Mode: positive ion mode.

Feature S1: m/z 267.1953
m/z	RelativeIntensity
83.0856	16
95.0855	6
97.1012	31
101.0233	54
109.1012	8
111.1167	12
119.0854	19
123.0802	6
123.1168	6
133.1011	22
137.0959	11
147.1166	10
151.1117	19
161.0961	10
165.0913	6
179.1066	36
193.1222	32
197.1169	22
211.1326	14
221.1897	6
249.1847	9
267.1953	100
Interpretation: Ion formula C16H27O3+; adduct and structure open. Confidence 1.00. Retention time: 527 s.
Fragment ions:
m/z 83.0856 C6H11+
m/z 95.0855 C7H11+
m/z 97.1012 C7H13+
m/z 101.0233 C4H5O3+
m/z 109.1012 C8H13+
m/z 111.1167 C8H15+
m/z 119.0854 C9H11+
m/z 123.1168 C9H15+
m/z 133.1011 C10H13+
m/z 137.0959 C9H13O+
m/z 147.1166 C11H15+
m/z 151.1117 C10H15O+
m/z 165.0913 C10H13O2+
m/z 179.1066 C11H15O2+
m/z 193.1222 C12H17O2+
m/z 197.1169 C11H17O3+
m/z 211.1326 C12H19O3+
m/z 221.1897 C15H25O+
m/z 249.1847 C16H25O2+
m/z 267.1953 C16H27O3+ precursor

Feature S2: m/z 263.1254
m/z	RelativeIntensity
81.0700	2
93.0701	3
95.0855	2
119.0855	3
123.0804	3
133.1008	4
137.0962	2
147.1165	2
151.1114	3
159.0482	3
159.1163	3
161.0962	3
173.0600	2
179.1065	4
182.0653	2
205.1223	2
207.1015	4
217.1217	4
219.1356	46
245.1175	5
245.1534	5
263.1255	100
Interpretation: Ion formula C13H20NaO4+; adduct and structure open. Another ion of the same compound would help confirm this. Confidence 0.98. Retention time: 525 s.
Fragment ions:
m/z 81.0700 C6H9+
m/z 93.0701 C7H9+
m/z 95.0855 C7H11+
m/z 119.0855 C9H11+
m/z 133.1008 C10H13+
m/z 137.0962 C9H13O+
m/z 147.1165 C11H15+
m/z 151.1114 C10H15O+
m/z 159.1163 C12H15+
m/z 161.0962 C11H13O+
m/z 179.1065 C11H15O2+
m/z 205.1223 C13H17O2+
m/z 207.1015 C12H15O3+
m/z 219.1356 C12H20NaO2+
m/z 263.1255 C13H20NaO4+ precursor

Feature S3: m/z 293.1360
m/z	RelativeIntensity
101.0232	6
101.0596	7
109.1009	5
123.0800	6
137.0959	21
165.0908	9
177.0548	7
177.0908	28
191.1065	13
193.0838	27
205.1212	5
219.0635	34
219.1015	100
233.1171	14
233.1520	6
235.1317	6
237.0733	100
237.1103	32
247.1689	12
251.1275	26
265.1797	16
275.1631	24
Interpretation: Ion formula C14H22NaO5+; adduct and structure open. Another ion of the same compound would help confirm this. Confidence 0.94. Retention time: 514 s.
Fragment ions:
m/z 101.0232 C4H5O3+
m/z 101.0596 C5H9O2+
m/z 109.1009 C8H13+
m/z 137.0959 C9H13O+
m/z 165.0908 C10H13O2+
m/z 177.0908 C11H13O2+
m/z 191.1065 C12H15O2+
m/z 193.0838 C9H14NaO3+
m/z 205.1212 C13H17O2+
m/z 219.0635 C10H12NaO4+
m/z 219.1015 C13H15O3+
m/z 233.1171 C14H17O3+
m/z 235.1317 C14H19O3+
m/z 237.0733 C10H14NaO5+
m/z 237.1103 C11H18NaO4+
m/z 251.1275 C14H19O4+

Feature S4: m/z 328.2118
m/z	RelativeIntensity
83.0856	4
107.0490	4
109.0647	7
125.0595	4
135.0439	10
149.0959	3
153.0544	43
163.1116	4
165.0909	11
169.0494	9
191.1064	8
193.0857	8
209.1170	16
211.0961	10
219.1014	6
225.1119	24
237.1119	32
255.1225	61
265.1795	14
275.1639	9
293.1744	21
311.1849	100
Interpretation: C17H30NO5+; most likely C17H26O5 as [M+NH4]+. No structure assigned. Confidence 0.97. Retention time: 518 s.
Fragment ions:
m/z 83.0856 C6H11+
m/z 107.0490 C7H7O+
m/z 109.0647 C7H9O+
m/z 135.0439 C8H7O2+
m/z 153.0544 C8H9O3+
m/z 163.1116 C11H15O+
m/z 165.0909 C10H13O2+
m/z 169.0494 C8H9O4+
m/z 209.1170 C12H17O3+
m/z 211.0961 C11H15O4+
m/z 225.1119 C12H17O4+
m/z 255.1225 C13H19O5+
m/z 265.1795 C16H25O3+
m/z 275.1639 C17H23O3+
m/z 293.1744 C17H25O4+
m/z 311.1849 C17H27O5+

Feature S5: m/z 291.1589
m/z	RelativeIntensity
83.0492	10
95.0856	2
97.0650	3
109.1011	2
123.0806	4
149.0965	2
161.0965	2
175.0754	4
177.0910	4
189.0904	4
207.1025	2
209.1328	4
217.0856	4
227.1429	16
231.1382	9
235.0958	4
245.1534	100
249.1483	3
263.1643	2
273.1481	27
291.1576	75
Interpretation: Ion formula C17H23O4+; adduct and structure open. Confidence 0.99. Retention time: 522 s.
Fragment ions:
m/z 83.0492 C5H7O+
m/z 189.0904 C12H13O2+
m/z 217.0856 C13H13O3+
m/z 227.1429 C16H19O+
m/z 231.1382 C15H19O2+
m/z 235.0958 C13H15O4+
m/z 245.1534 C16H21O2+
m/z 273.1481 C17H21O3+
m/z 291.1576 C17H23O4+ precursor

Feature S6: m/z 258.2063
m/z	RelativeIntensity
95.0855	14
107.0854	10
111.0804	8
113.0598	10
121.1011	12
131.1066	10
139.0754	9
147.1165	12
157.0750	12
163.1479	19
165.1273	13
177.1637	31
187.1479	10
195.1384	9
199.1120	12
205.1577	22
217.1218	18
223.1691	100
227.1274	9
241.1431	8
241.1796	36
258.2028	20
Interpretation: C14H28NO3+; most likely C14H24O3 as [M+NH4]+. No structure assigned. Confidence 0.93. Retention time: 512 s.
Fragment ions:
m/z 95.0855 C7H11+
m/z 107.0854 C8H11+
m/z 111.0804 C7H11O+
m/z 113.0598 C6H9O2+
m/z 121.1011 C9H13+
m/z 131.1066 C7H15O2+
m/z 139.0754 C8H11O2+
m/z 147.1165 C11H15+
m/z 163.1479 C12H19+
m/z 165.1273 C11H17O+
m/z 177.1637 C13H21+
m/z 187.1479 C14H19+
m/z 195.1384 C12H19O2+
m/z 205.1577 C14H21O+
m/z 223.1691 C14H23O2+
m/z 241.1796 C14H25O3+

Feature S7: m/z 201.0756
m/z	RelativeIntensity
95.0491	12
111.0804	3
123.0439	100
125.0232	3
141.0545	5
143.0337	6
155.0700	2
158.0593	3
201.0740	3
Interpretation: Ion formula C9H13O5+; adduct and structure open. Confidence 0.99. Retention time: 525 s.
Fragment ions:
m/z 95.0491 C6H7O+
m/z 123.0439 C7H7O2+
m/z 141.0545 C7H9O3+
m/z 143.0337 C6H7O4+
m/z 201.0740 C9H13O5+ precursor

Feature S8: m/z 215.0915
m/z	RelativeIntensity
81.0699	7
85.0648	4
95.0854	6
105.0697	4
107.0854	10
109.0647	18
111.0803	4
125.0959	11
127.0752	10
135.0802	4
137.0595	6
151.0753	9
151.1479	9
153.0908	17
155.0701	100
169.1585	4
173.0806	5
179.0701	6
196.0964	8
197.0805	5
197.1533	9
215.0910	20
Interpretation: Ion formula C10H15O5+; adduct and structure open. Confidence 1.00. Retention time: 514 s.
Fragment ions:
m/z 81.0699 C6H9+
m/z 95.0854 C7H11+
m/z 105.0697 C8H9+
m/z 107.0854 C8H11+
m/z 109.0647 C7H9O+
m/z 111.0803 C7H11O+
m/z 125.0959 C8H13O+
m/z 127.0752 C7H11O2+
m/z 137.0595 C8H9O2+
m/z 151.0753 C9H11O2+
m/z 153.0908 C9H13O2+
m/z 155.0701 C8H11O3+
m/z 173.0806 C8H13O4+
m/z 179.0701 C10H11O3+
m/z 197.0805 C10H13O4+
m/z 215.0910 C10H15O5+ precursor

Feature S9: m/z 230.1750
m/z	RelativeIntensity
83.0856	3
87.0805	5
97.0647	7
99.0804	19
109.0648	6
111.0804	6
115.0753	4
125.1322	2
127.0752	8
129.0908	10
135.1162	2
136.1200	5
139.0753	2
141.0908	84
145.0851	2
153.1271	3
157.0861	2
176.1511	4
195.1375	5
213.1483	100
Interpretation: C12H24NO3+; most likely C12H20O3 as [M+NH4]+. No structure assigned. Confidence 0.94. Retention time: 512 s.
Fragment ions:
m/z 87.0805 C5H11O+
m/z 97.0647 C6H9O+
m/z 99.0804 C6H11O+
m/z 109.0648 C7H9O+
m/z 111.0804 C7H11O+
m/z 115.0753 C6H11O2+
m/z 127.0752 C7H11O2+
m/z 129.0908 C7H13O2+
m/z 141.0908 C8H13O2+
m/z 195.1375 C12H19O2+
m/z 213.1483 C12H21O3+

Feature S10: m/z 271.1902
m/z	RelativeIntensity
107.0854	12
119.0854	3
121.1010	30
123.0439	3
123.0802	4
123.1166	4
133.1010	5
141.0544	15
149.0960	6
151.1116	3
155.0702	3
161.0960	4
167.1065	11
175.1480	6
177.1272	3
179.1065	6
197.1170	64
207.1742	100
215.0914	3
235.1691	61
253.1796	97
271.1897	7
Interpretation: C15H27O4+; most likely C15H26O4 as [M+H]+. No structure assigned. Confidence 0.97. Retention time: 515 s.
Fragment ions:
m/z 107.0854 C8H11+
m/z 121.1010 C9H13+
m/z 133.1010 C10H13+
m/z 141.0544 C7H9O3+
m/z 149.0960 C10H13O+
m/z 167.1065 C10H15O2+
m/z 175.1480 C13H19+
m/z 197.1170 C11H17O3+
m/z 207.1742 C14H23O+
m/z 235.1691 C15H23O2+
m/z 253.1796 C15H25O3+
m/z 271.1897 C15H27O4+ precursor

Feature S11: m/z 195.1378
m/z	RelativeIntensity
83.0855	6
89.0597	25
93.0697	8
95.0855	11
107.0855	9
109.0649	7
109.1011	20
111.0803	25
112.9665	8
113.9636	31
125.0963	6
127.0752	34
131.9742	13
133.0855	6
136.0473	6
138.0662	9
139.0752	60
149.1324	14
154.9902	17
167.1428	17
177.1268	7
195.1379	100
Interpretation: Ion formula C12H19O2+; adduct and structure open. Confidence 1.00. Retention time: 521 s.
Fragment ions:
m/z 83.0855 C6H11+
m/z 93.0697 C7H9+
m/z 95.0855 C7H11+
m/z 107.0855 C8H11+
m/z 109.0649 C7H9O+
m/z 109.1011 C8H13+
m/z 111.0803 C7H11O+
m/z 125.0963 C8H13O+
m/z 127.0752 C7H11O2+
m/z 139.0752 C8H11O2+
m/z 149.1324 C11H17+
m/z 167.1428 C11H19O+
m/z 177.1268 C12H17O+
m/z 195.1379 C12H19O2+ precursor

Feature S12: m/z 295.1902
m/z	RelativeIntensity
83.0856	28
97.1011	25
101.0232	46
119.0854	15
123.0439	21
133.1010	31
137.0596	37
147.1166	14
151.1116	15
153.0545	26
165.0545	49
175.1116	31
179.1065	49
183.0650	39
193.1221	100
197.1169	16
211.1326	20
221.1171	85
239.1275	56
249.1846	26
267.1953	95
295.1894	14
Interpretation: Ion formula C17H27O4+; adduct and structure open. Confidence 0.99. Retention time: 528 s.
Fragment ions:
m/z 83.0856 C6H11+
m/z 97.1011 C7H13+
m/z 101.0232 C4H5O3+
m/z 119.0854 C9H11+
m/z 123.0439 C7H7O2+
m/z 133.1010 C10H13+
m/z 137.0596 C8H9O2+
m/z 147.1166 C11H15+
m/z 151.1116 C10H15O+
m/z 153.0545 C8H9O3+
m/z 165.0545 C9H9O3+
m/z 175.1116 C12H15O+
m/z 179.1065 C11H15O2+
m/z 183.0650 C9H11O4+
m/z 193.1221 C12H17O2+
m/z 197.1169 C11H17O3+
m/z 211.1326 C12H19O3+
m/z 221.1171 C13H17O3+
m/z 239.1275 C13H19O4+
m/z 249.1846 C16H25O2+
m/z 267.1953 C16H27O3+
m/z 295.1894 C17H27O4+ precursor

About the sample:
Acquired on: Q Exactive
Study design: Ocean dissolved organic matter (DOM) from a coastal pier was extracted on PPL sorbent at different sample pH values to optimize extraction. Duplicate extractions at pH 3 to 6 are compared, with blanks included.
Run type: blank
Data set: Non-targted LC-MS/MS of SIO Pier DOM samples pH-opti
